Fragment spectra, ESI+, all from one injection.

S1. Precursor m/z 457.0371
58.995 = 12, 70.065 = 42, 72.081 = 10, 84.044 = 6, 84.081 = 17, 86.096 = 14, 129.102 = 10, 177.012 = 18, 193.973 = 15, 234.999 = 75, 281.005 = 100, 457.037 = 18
Ion C17H17N2O9S2+, likely [M+H]+ of C17H16N2O9S2; structure open. Likely class: Carboxylic acids and derivatives. Elutes at 2.3 min.
Fragment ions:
- 457.037: precursor
- 281.005: C11H9N2O3S2+ (loss of C6H8O6)
- 177.012: C8H5N2OS+
- 84.081: C5H10N+
- 84.044: C4H6NO+
- 72.081: C4H10N+
- 70.065: C4H8N+
- 58.995: C2H3S+
Possible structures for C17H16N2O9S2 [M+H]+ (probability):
- O=C(O)C1CSC(c2nc3ccc(OC4OC(C(=O)O)C(O)C(O)C4O)cc3s2)=N1, p=30%
- O=C(OC1OC(C(=O)O)C(O)C(O)C1O)C1CSC(c2nc3ccc(O)cc3s2)=N1 (in silico), p=9%
- O=COC1OC(Oc2ccc3nc(C4=NC(C(=O)O)CS4)sc3c2)C(O)C(O)C1O, p=6%
- something else, p=55%

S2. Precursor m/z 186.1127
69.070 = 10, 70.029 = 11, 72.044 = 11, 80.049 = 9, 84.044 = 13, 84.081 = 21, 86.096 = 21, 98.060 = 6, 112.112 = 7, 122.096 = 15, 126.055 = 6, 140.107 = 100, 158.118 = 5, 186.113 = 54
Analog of 2-methyl-2-(piperidin-1-yl)propanoic acid (CC(C)(C(=O)O)N1CCCCC1); mass difference +13.9793, +O -H2. Likely C9H15NO3, observed as [M+H]+. The formula is firmer than the structure. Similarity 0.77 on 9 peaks. Elutes at 2.3 min.
Fragment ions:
- 186.113: precursor
- 140.107: C8H14NO+ (loss of CH2O2)
- 98.060: C5H8NO+ (loss of C4H8O2)
- 86.096: C5H12N+ (loss of C4H4O3)
- 84.081: C5H10N+ (loss of C4H6O3)
- 84.044: C4H6NO+ (loss of C5H10O2)
- 72.044: C3H6NO+ (loss of C6H10O2)
- 70.029: C3H4NO+ (loss of C6H12O2)
- 69.070: C5H9+ (loss of C4H7NO3)

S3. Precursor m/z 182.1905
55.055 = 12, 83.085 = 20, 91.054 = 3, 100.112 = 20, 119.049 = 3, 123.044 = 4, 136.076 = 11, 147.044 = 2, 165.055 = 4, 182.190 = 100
The ion is C12H24N+. Likely class: Organonitrogen compounds. Elutes at 2.4 min.
Fragment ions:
- 182.190: precursor
- 100.112: C6H14N+ (loss of C6H10)
- 83.085: C6H11+ (loss of C6H13N)
- 55.055: C4H7+ (loss of C8H17N)

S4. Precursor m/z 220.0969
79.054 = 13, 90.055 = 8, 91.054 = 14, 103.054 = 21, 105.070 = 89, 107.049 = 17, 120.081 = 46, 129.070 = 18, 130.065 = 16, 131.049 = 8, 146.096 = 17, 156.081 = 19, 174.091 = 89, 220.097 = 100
The ion is C12H14NO3+. Likely class: Carboxylic acids and derivatives. Elutes at 2.4 min.
Fragment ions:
- 220.097: precursor
- 174.091: C11H12NO+ (loss of CH2O2)
- 156.081: C11H10N+ (loss of CH2O2 + H2O)
- 146.096: C10H12N+ (loss of C2H2O3)
- 131.049: C9H7O+ (loss of C3H7NO2)
- 130.065: C9H8N+ (loss of C3H6O3)
- 129.070: C10H9+ (loss of C2H5NO3)
- 120.081: C8H10N+ (loss of C4H4O3)
- 107.049: C7H7O+ (loss of C5H7NO2)
- 105.070: C8H9+ (loss of C4H5NO3)
- 103.054: C8H7+ (loss of C4H7NO3)
- 91.054: C7H7+ (loss of C5H7NO3)
- 90.055: C3H8NO2+ (loss of C9H6O)
- 79.054: C6H7+ (loss of C6H7NO3)

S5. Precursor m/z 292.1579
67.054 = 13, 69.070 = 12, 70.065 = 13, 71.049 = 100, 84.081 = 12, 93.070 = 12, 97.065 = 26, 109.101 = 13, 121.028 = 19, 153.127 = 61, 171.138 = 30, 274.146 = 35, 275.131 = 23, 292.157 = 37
Ion C13H26NO4S+, likely [M+H]+ of C13H25NO4S; structure open. Likely class: Carboxylic acids and derivatives. Elutes at 2.4 min.
Fragment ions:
- 292.157: precursor
- 275.131: C13H23O4S+ (loss of NH3)
- 274.146: C13H24NO3S+ (loss of H2O)
- 171.138: C10H19O2+ (loss of C3H7NO2S)
- 153.127: C10H17O+ (loss of C3H9NO3S)
- 121.028: C7H5O2+ (loss of C6H21NO2S)
- 109.101: C8H13+ (loss of C5H13NO4S)
- 97.065: C6H9O+ (loss of C7H17NO3S)
- 93.070: C7H9+ (loss of C6H17NO4S)
- 84.081: C5H10N+
- 71.049: C4H7O+
- 70.065: C4H8N+
- 69.070: C5H9+
- 67.054: C5H7+

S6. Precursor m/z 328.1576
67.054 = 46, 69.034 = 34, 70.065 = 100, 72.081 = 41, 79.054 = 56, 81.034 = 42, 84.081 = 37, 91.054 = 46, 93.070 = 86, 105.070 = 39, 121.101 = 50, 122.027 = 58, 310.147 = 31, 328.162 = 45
The ion is C16H26NO4S+. Elutes at 2.4 min.
Fragment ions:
- 310.147: C16H24NO3S+ (loss of H2O)
- 122.027: C3H8NO2S+
- 121.101: C9H13+
- 105.070: C8H9+
- 93.070: C7H9+
- 91.054: C7H7+
- 84.081: C5H10N+
- 81.034: C5H5O+
- 79.054: C6H7+
- 72.081: C4H10N+
- 70.065: C4H8N+
- 69.034: C4H5O+
- 67.054: C5H7+

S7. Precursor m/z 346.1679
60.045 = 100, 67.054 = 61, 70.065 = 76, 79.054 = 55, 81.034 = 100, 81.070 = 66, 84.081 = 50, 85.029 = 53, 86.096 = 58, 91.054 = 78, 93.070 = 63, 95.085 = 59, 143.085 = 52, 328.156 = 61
Best ion formula, uncertain: C16H28NO5S+. Elutes at 2.4 min.
Fragment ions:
- 143.085: C11H11+
- 95.085: C7H11+
- 93.070: C7H9+
- 91.054: C7H7+
- 86.096: C5H12N+
- 85.029: C4H5O2+
- 84.081: C5H10N+
- 81.070: C6H9+
- 81.034: C5H5O+
- 79.054: C6H7+
- 70.065: C4H8N+
- 67.054: C5H7+
- 60.045: C2H6NO+

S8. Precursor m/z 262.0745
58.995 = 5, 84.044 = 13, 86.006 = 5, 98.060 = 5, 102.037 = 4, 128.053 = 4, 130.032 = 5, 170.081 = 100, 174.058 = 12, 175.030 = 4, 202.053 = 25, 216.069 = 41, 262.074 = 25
The ion is C10H16NO5S+. Likely class: Carboxylic acids and derivatives. Elutes at 2.4 min.
Fragment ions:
- 262.074: precursor
- 216.069: C9H14NO3S+ (loss of CH2O2)
- 202.053: C8H12NO3S+ (loss of C2H4O2)
- 174.058: C7H12NO2S+ (loss of C3H4O3)
- 170.081: C8H12NO3+ (loss of C2H4O2S)
- 130.032: C5H8NOS+ (loss of C5H8O4)
- 128.053: C6H10NS+ (loss of C4H6O5)
- 102.037: C4H8NS+ (loss of C6H8O5)
- 98.060: C5H8NO+ (loss of C5H8O4S)
- 86.006: C3H4NS+ (loss of C7H12O5)
- 84.044: C4H6NO+ (loss of C6H10O4S)
- 58.995: C2H3S+
Possible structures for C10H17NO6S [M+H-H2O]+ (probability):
- O=C(O)CCCC(NC(CCS)C(=O)O)C(=O)O, p=6%
- CSCCC(NC(CCC(=O)O)C(=O)O)C(=O)O, p=4%
- something else, p=90%

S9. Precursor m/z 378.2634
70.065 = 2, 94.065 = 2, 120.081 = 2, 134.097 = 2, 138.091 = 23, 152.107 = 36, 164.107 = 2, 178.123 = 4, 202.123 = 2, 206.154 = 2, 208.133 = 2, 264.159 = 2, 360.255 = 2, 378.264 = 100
Precursor ion composition C22H36NO4+; no structure assigned. Elutes at 2.5 min.
Fragment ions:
- 378.264: precursor
- 360.255: C22H34NO3+ (loss of H2O)
- 264.159: C15H22NO3+ (loss of C7H14O)
- 208.133: C12H18NO2+ (loss of C10H18O2)
- 206.154: C13H20NO+ (loss of C9H16O3)
- 202.123: C13H16NO+ (loss of C9H20O3)
- 178.123: C11H16NO+
- 164.107: C10H14NO+
- 152.107: C9H14NO+
- 138.091: C8H12NO+
- 134.097: C9H12N+
- 120.081: C8H10N+
- 94.065: C6H8N+
- 70.065: C4H8N+

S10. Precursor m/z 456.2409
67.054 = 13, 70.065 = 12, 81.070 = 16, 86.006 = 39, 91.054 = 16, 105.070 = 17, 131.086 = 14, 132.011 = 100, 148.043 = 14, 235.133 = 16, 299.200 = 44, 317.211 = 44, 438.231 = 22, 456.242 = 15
The ion is C23H38NO6S+. Elutes at 2.5 min.
Fragment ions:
- 456.242: precursor
- 438.231: C23H36NO5S+ (loss of H2O)
- 317.211: C20H29O3+ (loss of C3H9NO3S)
- 299.200: C20H27O2+ (loss of C3H11NO4S)
- 235.133: C14H19O3+
- 148.043: C5H10NO2S+
- 132.011: C4H6NO2S+
- 131.086: C10H11+
- 105.070: C8H9+
- 91.054: C7H7+
- 86.006: C3H4NS+
- 81.070: C6H9+
- 70.065: C4H8N+
- 67.054: C5H7+

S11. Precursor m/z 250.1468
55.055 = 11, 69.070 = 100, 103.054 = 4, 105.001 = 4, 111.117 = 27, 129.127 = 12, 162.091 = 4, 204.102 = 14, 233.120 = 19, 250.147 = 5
The ion is C11H24NO3S+. Likely class: Carboxylic acids and derivatives. Elutes at 2.5 min.
Fragment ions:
- 250.147: precursor
- 233.120: C11H21O3S+ (loss of NH3)
- 129.127: C8H17O+ (loss of C3H7NO2S)
- 111.117: C8H15+ (loss of C3H9NO3S)
- 105.001: C3H5O2S+ (loss of C8H19NO)
- 103.054: C8H7+ (loss of C3H17NO3S)
- 69.070: C5H9+ (loss of C6H15NO3S)
- 55.055: C4H7+ (loss of C7H17NO3S)

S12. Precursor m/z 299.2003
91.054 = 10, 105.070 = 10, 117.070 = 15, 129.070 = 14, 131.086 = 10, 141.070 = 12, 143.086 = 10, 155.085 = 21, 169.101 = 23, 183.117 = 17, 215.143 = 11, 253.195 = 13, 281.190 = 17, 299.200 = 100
The ion is C20H27O2+. Elutes at 2.5 min.
Fragment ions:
- 299.200: precursor
- 281.190: C20H25O+ (loss of H2O)
- 253.195: C19H25+ (loss of CH2O2)
- 215.143: C15H19O+ (loss of C5H8O)
- 183.117: C14H15+ (loss of C6H12O2)
- 169.101: C13H13+ (loss of C7H14O2)
- 155.085: C12H11+ (loss of C8H16O2)
- 143.086: C11H11+ (loss of C9H16O2)
- 141.070: C11H9+ (loss of C9H18O2)
- 131.086: C10H11+ (loss of C10H16O2)
- 129.070: C10H9+ (loss of C10H18O2)
- 117.070: C9H9+ (loss of C11H18O2)
- 105.070: C8H9+ (loss of C12H18O2)
- 91.054: C7H7+

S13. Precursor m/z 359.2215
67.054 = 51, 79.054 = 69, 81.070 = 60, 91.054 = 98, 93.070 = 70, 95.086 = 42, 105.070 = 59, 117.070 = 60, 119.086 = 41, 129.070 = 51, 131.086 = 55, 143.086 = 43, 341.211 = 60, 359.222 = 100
The ion is C22H31O4+. Elutes at 2.5 min.
Fragment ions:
- 359.222: precursor
- 341.211: C22H29O3+ (loss of H2O)
- 143.086: C11H11+
- 131.086: C10H11+
- 129.070: C10H9+
- 119.086: C9H11+
- 117.070: C9H9+
- 105.070: C8H9+
- 95.086: C7H11+
- 93.070: C7H9+
- 91.054: C7H7+
- 81.070: C6H9+
- 79.054: C6H7+
- 67.054: C5H7+

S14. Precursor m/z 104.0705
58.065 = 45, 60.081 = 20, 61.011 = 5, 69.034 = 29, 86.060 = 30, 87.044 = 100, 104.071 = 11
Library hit: gamma-Aminobutyric acid; C4H9NO2; [M+H]+; NCCCC(=O)O. The isomer 3-aminoisobutanoic acid (CC(CN)C(=O)O) fits about as well. Compound class: Organic acids and derivatives / Carboxylic acids and derivatives. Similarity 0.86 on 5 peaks. Elutes at 2.6 min.
Fragment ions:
- 104.071: precursor
- 87.044: C4H7O2+ (loss of NH3)
- 86.060: C4H8NO+ (loss of H2O)
- 69.034: C4H5O+ (loss of H2O + NH3)
- 60.081: C3H10N+ (loss of CO2)

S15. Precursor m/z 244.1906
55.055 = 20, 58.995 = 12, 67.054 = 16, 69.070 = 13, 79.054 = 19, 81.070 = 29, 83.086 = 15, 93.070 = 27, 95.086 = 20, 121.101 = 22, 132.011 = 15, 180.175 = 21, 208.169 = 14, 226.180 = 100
Ion C13H26NO3+, likely [M+H]+ of C13H25NO3; structure open. Likely class: Fatty Acyls. Elutes at 2.6 min.
Fragment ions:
- 226.180: C13H24NO2+ (loss of H2O)
- 208.169: C13H22NO+ (loss of 2 H2O)
- 180.175: C12H22N+ (loss of CH2O2 + H2O)
- 121.101: C9H13+ (loss of C4H13NO3)
- 95.086: C7H11+ (loss of C6H15NO3)
- 93.070: C7H9+ (loss of C6H17NO3)
- 83.086: C6H11+ (loss of C7H15NO3)
- 81.070: C6H9+ (loss of C7H17NO3)
- 79.054: C6H7+ (loss of C7H19NO3)
- 69.070: C5H9+ (loss of C8H17NO3)
- 67.054: C5H7+ (loss of C8H19NO3)
- 55.055: C4H7+ (loss of C9H19NO3)
Possible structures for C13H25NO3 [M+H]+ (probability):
- 13-amino-13-oxotridecanoic acid, NC(=O)CCCCCCCCCCCC(=O)O (in silico), p=21%
- something else, p=79%

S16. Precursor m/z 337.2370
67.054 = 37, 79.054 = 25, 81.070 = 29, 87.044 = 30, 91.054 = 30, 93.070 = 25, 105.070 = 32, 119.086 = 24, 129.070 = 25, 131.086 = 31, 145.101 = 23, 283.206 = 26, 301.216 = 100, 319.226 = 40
The ion is C20H33O4+. Elutes at 2.6 min.
Fragment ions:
- 319.226: C20H31O3+ (loss of H2O)
- 301.216: C20H29O2+ (loss of 2 H2O)
- 283.206: C20H27O+ (loss of 3 H2O)
- 145.101: C11H13+ (loss of C9H20O4)
- 131.086: C10H11+
- 129.070: C10H9+
- 119.086: C9H11+
- 105.070: C8H9+
- 93.070: C7H9+
- 91.054: C7H7+
- 87.044: C4H7O2+
- 81.070: C6H9+
- 79.054: C6H7+
- 67.054: C5H7+
Possible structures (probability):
- dinoprost, CCCCCC(O)C=CC1C(O)CC(O)C1CC=CCCCC(=O)O as [M+H-H2O]+, p=30%
- PGB1, CCCCCC(O)C=CC1=C(CCCCCCC(=O)O)C(=O)CC1 as [M+H]+, p=26%
- Prostaglandin F2-alpha 1,11-lactone, CCCCCC(O)C=CC1C2CC(O)C1CC=CCCCC(=O)O2 as [M+H]+, p=4%
- something else, p=40%

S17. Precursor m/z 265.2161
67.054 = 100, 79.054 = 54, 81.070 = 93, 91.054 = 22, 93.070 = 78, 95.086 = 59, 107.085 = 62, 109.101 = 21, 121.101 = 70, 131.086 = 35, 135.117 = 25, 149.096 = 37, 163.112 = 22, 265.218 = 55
The ion is C17H29O2+. Likely class: Fatty Acyls. Elutes at 2.6 min.
Fragment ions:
- 265.218: precursor
- 163.112: C11H15O+ (loss of C6H14O)
- 149.096: C10H13O+ (loss of C7H16O)
- 135.117: C10H15+ (loss of C7H14O2)
- 131.086: C10H11+ (loss of C7H18O2)
- 121.101: C9H13+ (loss of C8H16O2)
- 109.101: C8H13+ (loss of C9H16O2)
- 107.085: C8H11+ (loss of C9H18O2)
- 95.086: C7H11+ (loss of C10H18O2)
- 93.070: C7H9+ (loss of C10H20O2)
- 91.054: C7H7+ (loss of C10H22O2)
- 81.070: C6H9+ (loss of C11H20O2)
- 79.054: C6H7+ (loss of C11H22O2)
- 67.054: C5H7+ (loss of C12H22O2)

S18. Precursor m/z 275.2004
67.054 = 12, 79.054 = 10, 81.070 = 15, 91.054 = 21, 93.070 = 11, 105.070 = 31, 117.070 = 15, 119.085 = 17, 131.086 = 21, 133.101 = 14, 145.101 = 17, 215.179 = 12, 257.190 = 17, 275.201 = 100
The ion is C18H27O2+. Elutes at 2.6 min.
Fragment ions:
- 275.201: precursor
- 257.190: C18H25O+ (loss of H2O)
- 215.179: C16H23+ (loss of C2H4O2)
- 145.101: C11H13+ (loss of C7H14O2)
- 133.101: C10H13+ (loss of C8H14O2)
- 131.086: C10H11+ (loss of C8H16O2)
- 119.085: C9H11+ (loss of C9H16O2)
- 117.070: C9H9+ (loss of C9H18O2)
- 105.070: C8H9+ (loss of C10H18O2)
- 93.070: C7H9+ (loss of C11H18O2)
- 91.054: C7H7+ (loss of C11H20O2)
- 81.070: C6H9+ (loss of C12H18O2)
- 79.054: C6H7+ (loss of C12H20O2)
- 67.054: C5H7+

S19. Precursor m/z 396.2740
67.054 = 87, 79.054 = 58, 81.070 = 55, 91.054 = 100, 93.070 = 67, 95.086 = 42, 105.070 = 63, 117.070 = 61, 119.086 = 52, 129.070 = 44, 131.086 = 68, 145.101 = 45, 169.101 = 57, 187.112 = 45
The ion is C22H38NO5+. Elutes at 2.7 min.
Fragment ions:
- 187.112: C13H15O+
- 169.101: C13H13+
- 145.101: C11H13+
- 131.086: C10H11+
- 129.070: C10H9+
- 119.086: C9H11+
- 117.070: C9H9+
- 105.070: C8H9+
- 95.086: C7H11+
- 93.070: C7H9+
- 91.054: C7H7+
- 81.070: C6H9+
- 79.054: C6H7+
- 67.054: C5H7+

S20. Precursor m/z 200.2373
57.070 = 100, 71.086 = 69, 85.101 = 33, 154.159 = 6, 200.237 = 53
The ion is C13H30N+. Likely class: Organonitrogen compounds. Elutes at 2.7 min.
Fragment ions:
- 200.237: precursor
- 85.101: C6H13+ (loss of C7H17N)
- 71.086: C5H11+ (loss of C8H19N)
- 57.070: C4H9+ (loss of C9H21N)

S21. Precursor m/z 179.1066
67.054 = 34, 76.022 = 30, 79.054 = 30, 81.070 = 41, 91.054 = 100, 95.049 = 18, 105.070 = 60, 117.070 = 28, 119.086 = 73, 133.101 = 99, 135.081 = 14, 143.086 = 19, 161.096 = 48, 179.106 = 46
The ion is C11H15O2+. Elutes at 2.8 min.
Fragment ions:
- 179.106: precursor
- 161.096: C11H13O+ (loss of H2O)
- 143.086: C11H11+ (loss of 2 H2O)
- 135.081: C9H11O+ (loss of C2H4O)
- 133.101: C10H13+ (loss of CH2O2)
- 119.086: C9H11+ (loss of C2H4O2)
- 117.070: C9H9+ (loss of C2H6O2)
- 105.070: C8H9+ (loss of C3H6O2)
- 95.049: C6H7O+ (loss of C5H8O)
- 91.054: C7H7+ (loss of C4H8O2)
- 81.070: C6H9+ (loss of C5H6O2)
- 79.054: C6H7+ (loss of C5H8O2)
- 67.054: C5H7+ (loss of C6H8O2)

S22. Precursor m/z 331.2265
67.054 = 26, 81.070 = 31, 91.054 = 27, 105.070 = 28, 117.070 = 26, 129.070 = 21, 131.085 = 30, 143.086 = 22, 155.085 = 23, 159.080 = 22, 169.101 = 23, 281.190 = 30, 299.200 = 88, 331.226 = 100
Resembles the [M+H-2H2O]+ spectrum of Prostaglandin E2 (CCCCCC(O)C=CC1C(O)CC(=O)C1CC=CCCCC(=O)O, m/z 317.2111); the precursor differs by +CH2. That gives C21H31O3+. Most simply one more CH2 (methylated form or homolog), position undetermined. The formula is firmer than the structure. Elutes at 2.8 min.
Fragment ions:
- 331.226: precursor
- 299.200: C20H27O2+ (loss of CH4O)
- 281.190: C20H25O+ (loss of CH6O2)
- 169.101: C13H13+ (loss of C8H18O3)
- 159.080: C11H11O+ (loss of C10H20O2)
- 155.085: C12H11+ (loss of C9H20O3)
- 143.086: C11H11+ (loss of C10H20O3)
- 131.085: C10H11+
- 129.070: C10H9+
- 117.070: C9H9+
- 105.070: C8H9+
- 91.054: C7H7+
- 81.070: C6H9+
- 67.054: C5H7+

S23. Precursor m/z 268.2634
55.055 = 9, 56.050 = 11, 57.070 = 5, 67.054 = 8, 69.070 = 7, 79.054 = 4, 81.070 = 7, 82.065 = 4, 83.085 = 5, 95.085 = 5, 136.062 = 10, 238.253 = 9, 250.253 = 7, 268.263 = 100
The ion is C17H34NO+. Elutes at 2.8 min.
Fragment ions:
- 268.263: precursor
- 250.253: C17H32N+ (loss of H2O)
- 238.253: C16H32N+ (loss of CH2O)
- 95.085: C7H11+ (loss of C10H23NO)
- 83.085: C6H11+ (loss of C11H23NO)
- 82.065: C5H8N+ (loss of C12H26O)
- 81.070: C6H9+ (loss of C11H25NO)
- 79.054: C6H7+ (loss of C11H27NO)
- 69.070: C5H9+ (loss of C12H25NO)
- 67.054: C5H7+
- 57.070: C4H9+
- 56.050: C3H6N+
- 55.055: C4H7+

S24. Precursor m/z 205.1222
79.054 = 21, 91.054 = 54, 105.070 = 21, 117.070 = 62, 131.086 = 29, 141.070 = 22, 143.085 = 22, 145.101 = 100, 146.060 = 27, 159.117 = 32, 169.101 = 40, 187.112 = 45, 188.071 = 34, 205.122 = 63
The ion is C13H17O2+. Elutes at 2.8 min.
Fragment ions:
- 205.122: precursor
- 187.112: C13H15O+ (loss of H2O)
- 169.101: C13H13+ (loss of 2 H2O)
- 159.117: C12H15+ (loss of CH2O2)
- 145.101: C11H13+ (loss of C2H4O2)
- 143.085: C11H11+ (loss of C2H6O2)
- 141.070: C11H9+ (loss of C2H8O2)
- 131.086: C10H11+ (loss of C3H6O2)
- 117.070: C9H9+ (loss of C4H8O2)
- 105.070: C8H9+ (loss of C5H8O2)
- 91.054: C7H7+ (loss of C6H10O2)
- 79.054: C6H7+ (loss of C7H10O2)

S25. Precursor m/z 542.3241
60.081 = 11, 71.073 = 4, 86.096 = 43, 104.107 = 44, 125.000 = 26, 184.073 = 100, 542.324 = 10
LPC 20:5, C28H48NO7P, [M+H]+; lysophosphatidylcholine by its class-specific fragments. Elutes at 2.8 min.
Fragment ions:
- 542.324: precursor
- 184.073: C5H15NO4P+
- 125.000: C2H6O4P+
- 104.107: C5H14NO+
- 86.096: C5H12N+
- 60.081: C3H10N+

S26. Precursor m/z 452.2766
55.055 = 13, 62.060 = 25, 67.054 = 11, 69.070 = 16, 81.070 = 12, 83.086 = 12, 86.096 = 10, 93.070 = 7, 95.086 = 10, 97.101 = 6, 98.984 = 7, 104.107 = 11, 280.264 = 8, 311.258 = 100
The ion is C21H43NO7P+. Likely class: Glycerophospholipids. Elutes at 2.9 min.
Fragment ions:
- 311.258: C19H35O3+ (loss of C2H8NO4P)
- 280.264: C18H34NO+ (loss of C3H9O6P)
- 104.107: C5H14NO+
- 98.984: H4O4P+
- 97.101: C7H13+
- 95.086: C7H11+
- 93.070: C7H9+
- 86.096: C5H12N+
- 83.086: C6H11+
- 81.070: C6H9+
- 69.070: C5H9+
- 67.054: C5H7+
- 62.060: C2H8NO+
- 55.055: C4H7+

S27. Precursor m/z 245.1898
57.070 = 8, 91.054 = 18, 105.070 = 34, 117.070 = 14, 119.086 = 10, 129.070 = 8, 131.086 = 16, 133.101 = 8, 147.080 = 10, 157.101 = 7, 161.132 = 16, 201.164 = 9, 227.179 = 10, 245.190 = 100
The ion is C17H25O+. Elutes at 2.9 min.
Fragment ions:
- 245.190: precursor
- 227.179: C17H23+ (loss of H2O)
- 201.164: C15H21+ (loss of C2H4O)
- 161.132: C12H17+ (loss of C5H8O)
- 157.101: C12H13+ (loss of C5H12O)
- 147.080: C10H11O+ (loss of C7H14)
- 133.101: C10H13+ (loss of C7H12O)
- 131.086: C10H11+ (loss of C7H14O)
- 129.070: C10H9+ (loss of C7H16O)
- 119.086: C9H11+ (loss of C8H14O)
- 117.070: C9H9+ (loss of C8H16O)
- 105.070: C8H9+ (loss of C9H16O)
- 91.054: C7H7+ (loss of C10H18O)
- 57.070: C4H9+ (loss of C13H16O)

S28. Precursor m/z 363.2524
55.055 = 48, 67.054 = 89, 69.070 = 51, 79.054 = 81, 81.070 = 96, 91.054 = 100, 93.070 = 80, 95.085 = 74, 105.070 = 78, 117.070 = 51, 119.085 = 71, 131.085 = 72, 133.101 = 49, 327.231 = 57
The ion is C22H35O4+. Elutes at 2.9 min.
Fragment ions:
- 327.231: C22H31O2+ (loss of 2 H2O)
- 133.101: C10H13+
- 131.085: C10H11+
- 119.085: C9H11+
- 117.070: C9H9+
- 105.070: C8H9+
- 95.085: C7H11+
- 93.070: C7H9+
- 91.054: C7H7+
- 81.070: C6H9+
- 79.054: C6H7+
- 69.070: C5H9+
- 67.054: C5H7+
- 55.055: C4H7+

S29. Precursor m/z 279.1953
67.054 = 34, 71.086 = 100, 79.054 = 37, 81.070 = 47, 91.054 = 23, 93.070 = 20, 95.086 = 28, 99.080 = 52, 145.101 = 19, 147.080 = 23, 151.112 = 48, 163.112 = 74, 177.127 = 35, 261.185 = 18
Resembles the [M+H]+ spectrum of FA 18:3;O (m/z 295.2268); the precursor differs by -CH4. Ion C17H27O3+, neutral C17H26O3. Treat the relationship as a lead only. Elutes at 2.9 min.
Fragment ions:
- 261.185: C17H25O2+ (loss of H2O)
- 177.127: C12H17O+ (loss of C5H10O2)
- 163.112: C11H15O+ (loss of C6H12O2)
- 151.112: C10H15O+ (loss of C7H12O2)
- 147.080: C10H11O+ (loss of C7H16O2)
- 145.101: C11H13+ (loss of C6H14O3)
- 99.080: C6H11O+ (loss of C11H16O2)
- 95.086: C7H11+ (loss of C10H16O3)
- 93.070: C7H9+ (loss of C10H18O3)
- 91.054: C7H7+ (loss of C10H20O3)
- 81.070: C6H9+ (loss of C11H18O3)
- 79.054: C6H7+
- 71.086: C5H11+
- 67.054: C5H7+

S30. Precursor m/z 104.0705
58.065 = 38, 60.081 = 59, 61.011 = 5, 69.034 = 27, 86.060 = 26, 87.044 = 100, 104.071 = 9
Ion C4H10NO2+, likely [M+H]+ of C4H9NO2; structure open. Elutes at 2.9 min.
Fragment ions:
- 104.071: precursor
- 87.044: C4H7O2+ (loss of NH3)
- 86.060: C4H8NO+ (loss of H2O)
- 69.034: C4H5O+ (loss of H2O + NH3)
- 60.081: C3H10N+ (loss of CO2)
- 58.065: C3H8N+ (loss of CH2O2)

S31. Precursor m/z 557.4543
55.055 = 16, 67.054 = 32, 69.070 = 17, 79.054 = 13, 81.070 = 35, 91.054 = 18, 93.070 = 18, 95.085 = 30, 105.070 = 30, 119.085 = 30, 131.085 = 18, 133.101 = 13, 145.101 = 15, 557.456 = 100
The ion is C36H61O4+. Likely class: Fatty Acyls. Elutes at 3.0 min.
Fragment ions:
- 557.456: precursor
- 145.101: C11H13+
- 133.101: C10H13+
- 131.085: C10H11+
- 119.085: C9H11+
- 105.070: C8H9+
- 95.085: C7H11+
- 93.070: C7H9+
- 91.054: C7H7+
- 81.070: C6H9+
- 79.054: C6H7+
- 69.070: C5H9+
- 67.054: C5H7+
- 55.055: C4H7+

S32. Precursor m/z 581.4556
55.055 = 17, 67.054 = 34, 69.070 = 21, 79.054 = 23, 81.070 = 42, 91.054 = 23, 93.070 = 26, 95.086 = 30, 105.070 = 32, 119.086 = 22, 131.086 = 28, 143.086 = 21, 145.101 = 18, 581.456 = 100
The ion is C38H61O4+. Elutes at 3.0 min.
Fragment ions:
- 581.456: precursor
- 145.101: C11H13+
- 143.086: C11H11+
- 131.086: C10H11+
- 119.086: C9H11+
- 105.070: C8H9+
- 95.086: C7H11+
- 93.070: C7H9+
- 91.054: C7H7+
- 81.070: C6H9+
- 79.054: C6H7+
- 69.070: C5H9+
- 67.054: C5H7+
- 55.055: C4H7+

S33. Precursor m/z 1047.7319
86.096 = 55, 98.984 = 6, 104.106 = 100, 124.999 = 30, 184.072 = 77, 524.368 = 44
The ion is C52H109N2O14P2+. Likely class: Glycerophospholipids. Elutes at 3.1 min.
Fragment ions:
- 184.072: C9H12O4+•
- 104.106: C5H14NO+
- 98.984: H4O4P+
- 86.096: C5H12N+

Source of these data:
Organism or sample type: Mus musculus
MS platform: Q Exactive
Health: healthy
Material: small intestine tissue
Distance from anus: 35 cm
Setting: jejunum
Time: 89 days post infection
Method: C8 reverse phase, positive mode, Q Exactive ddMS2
Treatment: uninfected control
Data set: Mice GIMap Small-Intestine Positive
Accession: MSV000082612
